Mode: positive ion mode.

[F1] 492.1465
492.1459|100% [precursor];
490.1321|1%;
475.1384|3%;
474.1356|10% [C20H18F2N7O5+ (H2O lost)];
447.1435|7%;
446.1398|24% [C19H18F2N7O4+ (CH2O2 lost)];
430.1436|2% [C19H18F2N7O3+ (CH2O3 lost)];
429.1168|1%;
428.1283|3% [C19H16F2N7O3+ (CH2O2 + H2O lost)];
411.1024|4% [C19H13F2N6O3+ (CH7NO3 lost)];
400.1333|2%;
393.0909|1%;
383.1064|3%;
382.1216|1%;
366.0993|1%;
365.0952|4%;
364.1096|1% [C17H16F2N3O4+];
355.1113|2%;
347.0847|1%;
337.0977|4%;
319.0871|2%;
84.0518|1%
-> Best formula C20H19F2N7O6 as [M+H]+; not identified further. RT 136 s.

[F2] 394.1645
392.0898|13%;
387.1799|26%;
379.1447|49%;
361.1311|22% [C15H16FN7O3+•];
280.1062|30% [C14H12N6O+•];
257.0983|17% [C8H13N6O4+];
233.1494|20%;
229.1034|37%;
216.0846|15%;
207.1324|12%;
185.1469|29%;
169.0779|21% [C8H10FN2O+];
131.0585|45%;
130.0638|14%;
127.0155|100%;
120.0566|53% [C3H7FN3O+];
116.0461|22% [C3H6N3O2+];
114.0301|16% [C3H4N3O2+];
99.0170|69%;
86.0677|27%;
86.0322|28%;
70.0346|20%
-> Level 4: C16H20FN7O4 | [M+H]+. RT 151 s.

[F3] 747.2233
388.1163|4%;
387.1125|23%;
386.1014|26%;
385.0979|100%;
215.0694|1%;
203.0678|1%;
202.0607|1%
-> Ion C27H44N2O20P+; neutral C27H43N2O20P, RDBE 8; structure open. RT 292 s.

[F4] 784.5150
643.5239|2%;
642.5143|11%;
641.5140|23% [C41H69O5+];
601.5076|9%;
600.5059|43%;
599.5026|100% [C39H67O4+];
361.2664|8%;
351.2606|2%;
350.2610|5%;
338.2675|3%;
337.2648|9%;
306.2664|2%;
306.2418|3%;
305.2368|11%;
264.2285|2%;
263.2243|10%;
184.0542|4%;
135.0934|2%;
123.0917|2%;
109.0759|3%;
95.0596|4%;
81.0404|2%
-> [M+H]+ of PS 36:4, C42H74NO10P (rule-based lipid annotation). Only the total of carbons and double bonds is known. RT 351 s.

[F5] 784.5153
781.5613|3%;
642.5120|3%;
641.5132|5% [C41H69O5+];
601.5096|10%;
600.5068|46%;
599.5026|100% [C39H67O4+];
351.2635|2%;
350.2599|8%;
338.2695|3%;
337.2652|12%;
319.2542|2%;
263.2245|10%;
245.2117|2%;
185.0578|4%;
184.0544|32%;
149.1115|2%;
137.1107|3%;
135.0931|2%;
123.0928|2%;
109.0760|4%;
95.0578|2%;
81.0415|3%
-> PS 36:4, C42H74NO10P, [M+H]+; phosphatidylserine by its class-specific fragments. RT 391 s.

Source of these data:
Source: Fistulina hepatica
Mass spectrometer: impact HD
Sample: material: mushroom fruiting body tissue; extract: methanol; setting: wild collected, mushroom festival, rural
Study: Mount Pisgah Mushrooms 2019 Samples
MassIVE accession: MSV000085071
